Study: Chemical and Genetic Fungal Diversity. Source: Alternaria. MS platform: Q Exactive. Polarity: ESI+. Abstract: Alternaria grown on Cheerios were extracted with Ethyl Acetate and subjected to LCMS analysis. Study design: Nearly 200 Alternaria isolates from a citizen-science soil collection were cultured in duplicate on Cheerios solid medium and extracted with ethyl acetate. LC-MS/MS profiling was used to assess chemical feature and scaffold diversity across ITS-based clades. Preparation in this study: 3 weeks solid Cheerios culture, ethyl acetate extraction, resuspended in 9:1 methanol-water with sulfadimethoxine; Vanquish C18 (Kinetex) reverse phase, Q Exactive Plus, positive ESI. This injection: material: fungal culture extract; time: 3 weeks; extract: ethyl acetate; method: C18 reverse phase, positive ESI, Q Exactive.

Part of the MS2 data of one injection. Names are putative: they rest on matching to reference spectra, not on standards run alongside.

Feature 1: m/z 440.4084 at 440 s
440.408 ... 100 C27H54NO3+ precursor; 340.320 ... 69 C21H42NO2+; 283.262 ... 42 C18H35O2+; 102.091 ... 16 C5H12NO+; 62.060 ... 15 C2H8NO+;
300.289 ... 11 C18H38NO2+; 341.323 ... 9; 85.065 ... 7 C5H9O+; 123.116 ... 4 C9H15+; 284.266 ... 4;
84.081 ... 3 C5H10N+; 57.070 ... 3 C4H9+; 81.070 ... 3; 201.163 ... 2; 83.085 ... 2;
384.347 ... 2; 184.169 ... 1
Assignment: C27H54NO3+; most likely C27H53NO3 as [M+H]+. No structure assigned. Likely class: Fatty Acyls. (p = 0.98).
Ranked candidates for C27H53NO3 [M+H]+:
- CCCCCCCCCCCCCCCC(=O)OCCN1C(C)(C)CC(O)CC1(C)C (in silico) 0.20
- other 0.80

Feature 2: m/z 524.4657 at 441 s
109.101 ... 100 C8H13+; 135.116 ... 72 C10H15+; 127.111 ... 72 C8H15O+; 95.085 ... 69 C7H11+; 149.132 ... 58 C11H17+;
81.070 ... 48 C6H9+; 121.101 ... 48 C9H13+; 107.085 ... 47 C8H11+; 123.116 ... 47 C9H15+; 153.127 ... 42 C10H17O+;
163.148 ... 41 C12H19+; 147.116 ... 32 C11H15+; 177.163 ... 28 C13H21+; 425.376 ... 28 C30H49O+ (C2H13NO3 lost); 133.101 ... 28 C10H13+;
119.085 ... 28 C9H11+; 217.195 ... 27 C16H25+; 161.132 ... 27 C12H17+; 175.148 ... 27 C13H19+; 93.070 ... 26 C7H9+;
191.179 ... 26 C14H23+; 189.163 ... 25 C14H21+
Assignment: Tentative composition C32H62NO4+. (p = 0.63)

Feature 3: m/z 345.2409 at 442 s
95.049 ... 100 C6H7O+; 123.044 ... 94 C7H7O2+; 109.101 ... 89 C8H13+; 155.070 ... 65 C8H11O3+; 345.242 ... 48 C22H33O3+ precursor;
189.163 ... 42 C14H21+; 191.179 ... 41 C14H23+; 135.116 ... 40 C10H15+; 295.205 ... 39 C21H27O+ (CH6O2 lost); 95.085 ... 35 C7H11+;
327.231 ... 33 C22H31O2+ (H2O lost); 121.101 ... 31 C9H13+; 81.070 ... 28 C6H9+; 107.085 ... 28 C8H11+; 125.059 ... 24 C7H9O2+;
313.215 ... 23 C21H29O2+ (CH4O lost); 149.132 ... 23 C11H17+; 67.054 ... 20 C5H7+; 69.070 ... 16 C5H9+; 93.070 ... 16 C7H9+;
123.116 ... 15 C9H15+; 187.147 ... 14 C14H19+
Assignment: Composition C22H33O3+; not identified further. Likely class: Prenol lipids. Possibly formed in the source. (p = 1.00)

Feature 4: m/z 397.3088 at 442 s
379.298 ... 100 C27H39O+ (H2O lost); 361.288 ... 38 C27H37+ (2 H2O lost); 141.069 ... 30 C11H9+; 211.111 ... 25 C15H15O+; 229.122 ... 23 C15H17O2+;
193.101 ... 20 C15H13+; 351.303 ... 20 C26H39+ (CH2O2 lost); 380.301 ... 17; 235.147 ... 17; 97.101 ... 17 C7H13+;
253.158 ... 16 C18H21O+; 207.116 ... 15 C16H15+; 69.070 ... 15 C5H9+; 397.308 ... 15 C27H41O2+ precursor; 57.070 ... 14 C4H9+;
225.127 ... 13 C16H17O+; 83.085 ... 13 C6H11+; 181.101 ... 13 C14H13+; 159.080 ... 13 C11H11O+; 221.132 ... 13;
71.085 ... 12 C5H11+; 197.096 ... 11 C14H13O+
Assignment: Composition C27H41O2+; not identified further. (p = 0.98)

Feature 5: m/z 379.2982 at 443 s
379.298 ... 100 C27H39O+ precursor; 351.303 ... 49 C26H39+ (CO lost); 361.288 ... 38 C27H37+ (H2O lost); 193.101 ... 31 C15H13+; 207.116 ... 22 C16H15+;
179.085 ... 21 C14H11+; 211.111 ... 19 C15H15O+; 225.127 ... 19 C16H17O+; 197.132 ... 19 C15H17+; 57.070 ... 18 C4H9+;
71.085 ... 17 C5H11+; 97.101 ... 16 C7H13+; 181.101 ... 16 C14H13+; 83.085 ... 16 C6H11+; 197.096 ... 15 C14H13O+;
69.070 ... 15 C5H9+; 235.148 ... 15 C18H19+; 195.116 ... 13 C15H15+; 141.069 ... 13 C11H9+; 221.132 ... 11 C17H17+;
85.101 ... 9 C6H13+; 169.101 ... 9 C13H13+
Assignment: Composition C27H39O+; not identified further. (p = 0.92) May be an in-source fragment of 4.

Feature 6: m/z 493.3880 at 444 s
127.111 ... 100 C8H15O+; 125.096 ... 73 C8H13O+; 109.101 ... 67 C8H13+; 107.085 ... 46 C8H11+; 155.106 ... 42;
81.070 ... 42 C6H9+; 95.085 ... 40 C7H11+; 121.101 ... 39 C9H13+; 71.049 ... 39 C4H7O+; 147.116 ... 38 C11H15+;
133.101 ... 37 C10H13+; 151.111 ... 35 C10H15O+; 123.117 ... 34 C9H15+; 149.132 ... 33 C11H17+; 93.070 ... 32 C7H9+;
135.117 ... 32 C10H15+; 183.137 ... 27; 161.132 ... 26 C12H17+; 135.080 ... 25 C9H11O+; 439.356 ... 25 C30H47O2+ (3 H2O lost);
457.366 ... 25 C30H49O3+ (2 H2O lost); 119.085 ... 25 C9H11+
Assignment: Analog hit: Panaxatriol | CC1(C)CCCC(C)(C2CCC3(C)C2C(O)CC2C4(C)CCC(O)C(C)(C)C4C(O)CC23C)O1 | [M+H]+ | delta +15.9949 | +O. (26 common, 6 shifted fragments) That gives C30H52O5 ([M+H]+). Treat the relationship as a lead only.

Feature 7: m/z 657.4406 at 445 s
196.133 ... 100 C11H18NO2+; 214.143 ... 63 C11H20NO3+; 86.096 ... 39 C5H12N+; 186.148 ... 23 C10H20NO2+; 314.195 ... 18 C16H28NO5+;
640.414 ... 17 C33H58N3O9+ (NH3 lost); 210.148 ... 13 C12H20NO2+; 228.159 ... 7 C12H22NO3+; 527.332 ... 7 C27H47N2O8+; 100.112 ... 6 C6H14N+;
427.279 ... 6 C22H39N2O6+; 197.136 ... 5; 168.138 ... 3; 215.147 ... 3; 168.102 ... 3;
186.113 ... 3; 641.417 ... 3; 200.164 ... 3; 197.080 ... 3; 414.247 ... 2;
286.164 ... 2; 137.059 ... 2
Assignment: C33H61N4O9+; most likely C33H57N3O9 as [M+NH4]+. No structure assigned. Likely class: Peptidomimetics. (p = 0.98).
Ranked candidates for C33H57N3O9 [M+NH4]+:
- Enniatin B, CC(C)C1OC(=O)C(C(C)C)N(C)C(=O)C(C(C)C)OC(=O)C(C(C)C)N(C)C(=O)C(C(C)C)OC(=O)C(C(C)C)N(C)C1=O 0.13
- CCC(C)C1C(=O)OC(C(C)C)C(=O)N(C)C(C(C)C)C(=O)OC(C(C)C)C(=O)N(C)C(CC)C(=O)OC(C(C)C)C(=O)N1C (in silico) 0.04
- CCC(C)C1C(=O)OC(C(C)C)C(=O)N(C)C(C(C)CC)C(=O)OC(C(C)C)C(=O)N(C)C(C)C(=O)OC(C(C)C)C(=O)N1C 0.04
- other 0.79

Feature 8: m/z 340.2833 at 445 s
340.283 ... 100 C20H38NO3+ precursor; 60.044 ... 33 C2H6NO+; 298.273 ... 22 C18H36NO2+ (C2H2O lost); 83.085 ... 14 C6H11+; 69.070 ... 13 C5H9+;
97.101 ... 11 C7H13+; 142.159 ... 11 C9H20N+; 280.263 ... 11 C18H34NO+ (C2H4O2 lost); 283.262 ... 10 C18H35O2+ (C2H3NO lost); 102.091 ... 10 C5H12NO+;
95.085 ... 9 C7H11+; 81.070 ... 9 C6H9+; 263.236 ... 8 C18H31O+ (C2H7NO2 lost); 109.101 ... 8 C8H13+; 55.054 ... 5 C4H7+;
57.070 ... 5 C4H9+; 322.273 ... 5 C20H36NO2+ (H2O lost); 111.117 ... 4 C8H15+; 133.101 ... 4 C10H13+; 245.226 ... 4 C18H29+ (C2H9NO3 lost);
172.133 ... 4 C9H18NO2+; 147.116 ... 4 C11H15+
Assignment: C20H38NO3+; most likely C20H37NO3 as [M+H]+. No structure assigned. (p = 0.80)

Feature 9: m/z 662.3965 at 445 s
662.396 ... 100 C33H57N3NaO9+ precursor; 336.177 ... 18; 549.313 ... 7 C27H46N2NaO8+; 184.073 ... 4 C10H11NNaO+; 218.114 ... 4 C11H17NNaO2+;
449.261 ... 3 C22H38N2NaO6+; 196.133 ... 2 C11H18NO2+; 350.192 ... 2; 354.187 ... 2; 337.181 ... 2;
236.125 ... 2 C11H19NNaO3+; 535.298 ... 1 C26H44N2NaO8+; 322.162 ... 1 C15H25NNaO5+; 495.263 ... 1; 86.096 ... 1 C5H12N+;
308.144 ... 1 C11H22N3O7+; 550.319 ... 1; 477.253 ... 1; 383.140 ... 1; 69.929 ... 1;
439.202 ... 1; 232.130 ... 1 C12H19NNaO2+
Assignment: C33H57N3NaO9+; most likely C33H57N3O9 as [M+Na]+. No structure assigned. Likely class: Peptidomimetics. (p = 1.00).
Ranked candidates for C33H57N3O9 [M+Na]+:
- Enniatin B, CC(C)C1OC(=O)C(C(C)C)N(C)C(=O)C(C(C)C)OC(=O)C(C(C)C)N(C)C(=O)C(C(C)C)OC(=O)C(C(C)C)N(C)C1=O 0.30
- CCC(C)C1OC(=O)C(C(C)C)N(C)C(=O)C(C(C)C)OC(=O)C(C(C)C)N(C)C(=O)C(C(C)C)OC(=O)C(C(C)C)NC1=O 0.07
- CCC(C)C1OC(=O)C(C(C)C)N(C)C(=O)C(C(C)C)OC(=O)C(C(C)C)NC(=O)C(C(C)C)OC(=O)C(C(C)C)N(C)C1=O 0.07
- CCC(C)C1OC(=O)C(C(C)C)N(C)C(=O)C(C(C)C)OC(=O)C(C(C)C)N(C)C(=O)C(C(C)C)OC(=O)C(CC)N(C)C1=O (in silico) 0.03
- other 0.53

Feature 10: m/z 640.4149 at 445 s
196.133 ... 100 C11H18NO2+; 214.143 ... 64 C11H20NO3+; 86.096 ... 50 C5H12N+; 186.148 ... 24 C10H20NO2+; 314.195 ... 18 C16H28NO5+;
210.148 ... 15; 100.112 ... 9; 228.159 ... 8; 527.331 ... 8 C27H47N2O8+; 427.279 ... 6 C22H39N2O6+;
197.136 ... 5; 640.419 ... 4 C33H58N3O9+ precursor; 215.146 ... 4; 200.164 ... 3; 168.102 ... 3;
186.113 ... 3; 197.080 ... 3; 168.138 ... 2 C10H18NO+
Assignment: Level 2: Enniatin B | C33H57N3O9 | [M+H]+ | CC(C)C1OC(=O)C(C(C)C)N(C)C(=O)C(C(C)C)OC(=O)C(C(C)C)N(C)C(=O)C(C(C)C)OC(=O)C(C(C)C)N(C)C1=O Possibly an in-source product of 7.

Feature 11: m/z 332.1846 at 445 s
163.148 ... 100 C12H19+; 332.185 ... 96 C19H26NO4+ precursor; 188.055 ... 95; 304.190 ... 53 C18H26NO3+ (CO lost); 152.034 ... 48 C7H6NO3+;
170.044 ... 32 C7H8NO4+; 102.055 ... 25 C4H8NO2+; 84.044 ... 21 C4H6NO+; 314.174 ... 18 C19H24NO3+ (H2O lost); 107.085 ... 17 C8H11+;
147.116 ... 17 C11H15+; 161.132 ... 17 C12H17+; 144.065 ... 16 C6H10NO3+; 189.127 ... 16 C13H17O+; 133.101 ... 14 C10H13+;
81.070 ... 12 C6H9+; 126.018 ... 10 C5H4NO3+; 288.159 ... 10 C17H22NO3+ (C2H4O lost); 270.148 ... 9 C17H20NO2+ (C2H6O2 lost); 135.117 ... 8 C10H15+;
126.055 ... 8 C6H8NO2+; 68.997 ... 8 C3HO2+
Assignment: Composition C19H26NO4+; not identified further. (p = 1.00)

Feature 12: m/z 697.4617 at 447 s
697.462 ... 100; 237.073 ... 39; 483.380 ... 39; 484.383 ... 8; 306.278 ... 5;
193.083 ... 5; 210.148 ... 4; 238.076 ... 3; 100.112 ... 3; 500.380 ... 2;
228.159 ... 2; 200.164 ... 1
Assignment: Not annotated.

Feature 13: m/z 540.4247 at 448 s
340.320 ... 100 C21H42NO2+; 540.425 ... 53 C31H58NO6+ precursor; 283.262 ... 48 C18H35O2+; 123.116 ... 40 C9H15+; 102.091 ... 29 C5H12NO+;
81.070 ... 13 C6H9+; 341.323 ... 12; 84.081 ... 6 C5H10N+; 62.060 ... 5 C2H8NO+; 366.335 ... 4 C23H44NO2+;
284.266 ... 4; 95.085 ... 3; 300.289 ... 3
Assignment: Composition C31H58NO6+; not identified further. Likely class: Fatty Acyls. (p = 0.99)

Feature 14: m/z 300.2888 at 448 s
62.060 ... 100 C2H8NO+; 300.289 ... 15 C18H38NO2+ precursor; 283.262 ... 12 C18H35O2+ (NH3 lost); 57.070 ... 7 C4H9+; 71.085 ... 6 C5H11+;
95.085 ... 5 C7H11+; 85.101 ... 4 C6H13+; 282.279 ... 4 C18H36NO+ (H2O lost); 81.070 ... 3 C6H9+; 109.101 ... 3 C8H13+;
83.085 ... 2 C6H11+
Assignment: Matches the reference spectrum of Palmitoylethanolamide. Formula C18H37NO2, ion [M+H]+, structure O=C(CCCCCCCCCCCCCCC)NCCO. The spectrum does not place double bonds or branches. Compound class: Carboximidic acids and derivatives.

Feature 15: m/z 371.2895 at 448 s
200.128 ... 100 C10H18NO3+; 182.117 ... 75 C10H16NO2+; 136.112 ... 33 C9H14N+; 155.106 ... 30 C9H15O2+; 164.107 ... 21 C10H14NO+;
196.096 ... 12 C10H14NO3+; 71.085 ... 12 C5H11+; 137.096 ... 11 C9H13O+; 242.138 ... 11 C12H20NO4+; 312.252 ... 9 C18H34NO3+ (C2H5NO lost);
57.070 ... 9 C4H9+; 109.101 ... 8 C8H13+; 121.101 ... 6 C9H13+; 147.065 ... 6 C6H11O4+; 95.085 ... 6 C7H11+;
201.131 ... 5; 119.085 ... 5 C9H11+; 178.086 ... 5 C10H12NO2+; 129.054 ... 5 C6H9O3+; 84.044 ... 4;
229.194 ... 4; 183.121 ... 4
Assignment: Composition C20H39N2O4+; not identified further. Likely class: Fatty Acyls. (p = 0.95)

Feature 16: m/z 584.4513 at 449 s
340.320 ... 100 C21H42NO2+; 283.262 ... 46 C18H35O2+; 584.450 ... 38 C33H62NO7+ precursor; 123.116 ... 29 C9H15+; 102.091 ... 29 C5H12NO+;
81.070 ... 11 C6H9+; 341.323 ... 10; 145.049 ... 10 C6H9O4+; 84.081 ... 6 C5H10N+; 366.335 ... 4 C23H44NO2+;
62.060 ... 4 C2H8NO+; 284.265 ... 4; 95.085 ... 3; 101.023 ... 3; 300.288 ... 2
Assignment: C33H62NO7+; most likely C33H61NO7 as [M+H]+. No structure assigned. Likely class: Fatty Acyls. (p = 0.93).
Ranked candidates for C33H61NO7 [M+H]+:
- CCCCCCCCCCCCCCCC(=O)OCCN1C(C)(C)CC(OC(=O)CCC(=O)OCCO)CC1(C)C (in silico) 0.19
- other 0.81

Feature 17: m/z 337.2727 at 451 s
337.273 ... 100 C21H37O3+ precursor; 81.070 ... 56 C6H9+; 95.085 ... 51 C7H11+; 67.054 ... 44 C5H7+; 69.070 ... 36 C5H9+;
109.101 ... 26 C8H13+; 83.085 ... 25 C6H11+; 55.054 ... 19 C4H7+; 57.034 ... 18 C3H5O+; 97.101 ... 15 C7H13+;
93.070 ... 15 C7H9+; 123.116 ... 12 C9H15+; 107.085 ... 10 C8H11+; 121.101 ... 10 C9H13+; 79.054 ... 10 C6H7+;
133.101 ... 9 C10H13+; 119.085 ... 7 C9H11+; 91.054 ... 7 C7H7+; 147.116 ... 7 C11H15+; 135.116 ... 6 C10H15+;
263.236 ... 6 C18H31O+ (C3H6O2 lost); 105.070 ... 6 C8H9+
Assignment: Composition C21H37O3+; not identified further. (p = 1.00)

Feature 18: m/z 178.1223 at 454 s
178.122 ... 100 C11H16NO+ precursor; 119.049 ... 40 C8H7O+ (C3H9N lost); 58.065 ... 16 C3H8N+; 105.070 ... 14 C8H9+ (C3H7NO lost); 133.065 ... 14 C9H9O+ (C2H7N lost);
161.059 ... 12; 137.059 ... 10; 91.054 ... 9 C7H7+ (C4H9NO lost); 81.070 ... 7 C6H9+ (C5H7NO lost); 95.085 ... 7 C7H11+ (C4H5NO lost);
160.039 ... 7; 150.091 ... 6 C9H12NO+ (C2H4 lost); 135.044 ... 5; 138.054 ... 4; 95.049 ... 4 C6H7O+ (C5H9N lost);
151.075 ... 4; 160.075 ... 4; 79.054 ... 4 C6H7+ (C5H9NO lost); 67.054 ... 4 C5H7+; 136.075 ... 4 C8H10NO+ (C3H6 lost);
107.085 ... 4 C8H11+ (C3H5NO lost); 121.101 ... 3 C9H13+ (C2H3NO lost)
Assignment: Composition C11H16NO+; not identified further. (p = 0.96).
Ranked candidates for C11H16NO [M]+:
- (2-formylphenyl)methyl-trimethylazanium, C[N+](C)(C)Cc1ccccc1C=O 0.25
- trimethyl(phenacyl)azanium, C[N+](C)(C)CC(=O)c1ccccc1 0.04
- (3-formylphenyl)methyl-trimethylazanium, C[N+](C)(C)Cc1cccc(C=O)c1 0.03
- other 0.68

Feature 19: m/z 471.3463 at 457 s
125.096 ... 100 C8H13O+; 107.085 ... 64 C8H11+; 121.101 ... 58 C9H13+; 95.085 ... 46 C7H11+; 133.101 ... 40 C10H13+;
109.101 ... 38 C8H13+; 119.085 ... 36 C9H11+; 135.116 ... 36 C10H15+; 147.116 ... 34 C11H15+; 81.070 ... 31 C6H9+;
453.335 ... 29 C30H45O3+ (H2O lost); 69.033 ... 28 C4H5O+; 93.070 ... 28 C7H9+; 181.122 ... 26 C11H17O2+; 159.116 ... 25 C12H15+;
173.132 ... 25 C13H17+; 145.101 ... 23 C11H13+; 123.116 ... 23 C9H15+; 435.323 ... 22 C30H43O2+ (2 H2O lost); 149.132 ... 21 C11H17+;
161.132 ... 21 C12H17+; 97.065 ... 20 C6H9O+
Assignment: Composition C30H47O4+; not identified further. (p = 1.00)

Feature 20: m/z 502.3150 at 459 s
133.101 ... 100 C10H13+; 149.096 ... 30 C10H13O+; 171.101 ... 21 C9H15O3+; 189.112 ... 16 C9H17O4+; 85.065 ... 10 C5H9O+;
153.091 ... 10 C9H13O2+; 111.080 ... 9; 91.054 ... 7 C7H7+; 134.104 ... 6; 127.075 ... 6;
57.070 ... 5; 81.070 ... 4; 109.064 ... 4 C7H9O+; 69.070 ... 4; 85.028 ... 3;
69.033 ... 3; 147.080 ... 3 C10H11O+; 93.070 ... 3; 125.096 ... 2; 79.054 ... 2 C6H7+;
337.200 ... 2; 129.091 ... 2
Assignment: Level 3: C29H40O6 | [M+NH4]+ | CCCc1ccc(C2OC(C(O)CO)C3OC(c4ccc(CCC)cc4)OC(CCC)C3O2)cc1 or isomer

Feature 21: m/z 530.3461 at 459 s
133.101 ... 100 C10H13+; 149.096 ... 24 C10H13O+; 171.101 ... 20 C9H15O3+; 189.112 ... 20 C9H17O4+; 85.065 ... 11 C5H9O+;
153.091 ... 9 C9H13O2+; 111.080 ... 8 C7H11O+; 127.075 ... 6 C7H11O2+; 91.054 ... 6 C7H7+; 134.104 ... 6;
57.070 ... 4 C4H9+; 147.080 ... 4; 485.288 ... 4; 69.070 ... 3; 337.200 ... 3;
85.028 ... 3; 109.064 ... 3; 81.070 ... 3; 107.085 ... 2; 69.033 ... 2;
129.091 ... 2; 93.070 ... 2
Assignment: Composition C31H48NO6+; not identified further. (p = 0.97)

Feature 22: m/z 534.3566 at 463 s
283.241 ... 100 C21H31+; 107.049 ... 90 C7H7O+; 168.101 ... 43 C9H14NO2+; 213.163 ... 39 C16H21+; 307.241 ... 32 C23H31+;
227.179 ... 20 C17H23+; 119.085 ... 18 C9H11+; 109.101 ... 17 C8H13+; 516.346 ... 16 C34H46NO3+ (H2O lost); 187.148 ... 14 C14H19+;
161.132 ... 14 C12H17+; 133.065 ... 13 C9H9O+; 157.101 ... 13 C12H13+; 325.251 ... 12 C23H33O+; 284.245 ... 11;
107.085 ... 9 C8H11+; 321.257 ... 9 C24H33+; 173.132 ... 9 C13H17+; 424.247 ... 9 C26H34NO4+; 95.085 ... 8 C7H11+;
367.262 ... 8 C25H35O2+; 121.101 ... 8 C9H13+
Assignment: Formula only (level 4): ion C34H48NO4+; adduct uncertain.

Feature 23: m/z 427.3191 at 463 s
69.070 ... 100 C5H9+; 83.085 ... 29 C6H11+; 409.310 ... 19 C28H41O2+ (H2O lost); 57.070 ... 17 C4H9+; 267.174 ... 15 C19H23O+;
285.184 ... 12 C19H25O2+; 125.132 ... 12 C9H17+; 391.298 ... 11 C28H39O+ (2 H2O lost); 427.322 ... 9 C28H43O3+ precursor; 95.085 ... 8 C7H11+;
135.116 ... 8 C10H15+; 145.101 ... 7 C11H13+; 107.085 ... 7 C8H11+; 283.169 ... 7 C19H23O2+; 81.070 ... 6 C6H9+;
239.179 ... 6 C18H23+; 109.101 ... 5 C8H13+; 147.116 ... 5 C11H15+; 214.107 ... 5; 185.132 ... 5 C14H17+;
121.101 ... 5 C9H13+; 161.132 ... 5 C12H17+
Assignment: Composition C28H43O3+; not identified further. (p = 1.00)

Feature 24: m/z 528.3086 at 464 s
107.049 ... 100 C7H7O+; 133.101 ... 97 C10H13+; 528.309 ... 84 C34H42NO4+ precursor; 109.101 ... 47 C8H13+; 422.267 ... 45 C27H36NO3+;
119.085 ... 45 C9H11+; 135.116 ... 36 C10H15+; 147.116 ... 36 C11H15+; 95.085 ... 33 C7H11+; 173.132 ... 31 C13H17+;
175.148 ... 31 C13H19+; 229.194 ... 31 C17H25+; 107.085 ... 28 C8H11+; 123.116 ... 28 C9H15+; 121.101 ... 23 C9H13+;
281.225 ... 23 C21H29+; 171.116 ... 22 C13H15+; 126.018 ... 21 C5H4NO3+; 81.070 ... 21 C6H9+; 227.178 ... 19 C17H23+;
83.085 ... 18 C6H11+; 149.132 ... 18 C11H17+
Assignment: Composition C34H42NO4+; not identified further. Another ion of the same compound would help confirm this. (p = 0.95)

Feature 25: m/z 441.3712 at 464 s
441.371 ... 100 C30H49O2+ precursor; 95.085 ... 92 C7H11+; 127.111 ... 92 C8H15O+; 121.101 ... 85 C9H13+; 109.101 ... 84 C8H13+;
125.096 ... 83 C8H13O+; 107.085 ... 73 C8H11+; 149.132 ... 68 C11H17+; 135.116 ... 68 C10H15+; 175.148 ... 65 C13H19+;
81.070 ... 56 C6H9+; 133.101 ... 55 C10H13+; 163.148 ... 55 C12H19+; 147.116 ... 49 C11H15+; 201.163 ... 49 C15H21+;
123.116 ... 48 C9H15+; 119.085 ... 45 C9H11+; 161.132 ... 44 C12H17+; 177.163 ... 42 C13H21+; 423.361 ... 41 C30H47O+ (H2O lost);
93.070 ... 39 C7H9+; 189.163 ... 39 C14H21+
Assignment: Composition C30H49O2+; not identified further. (p = 1.00)
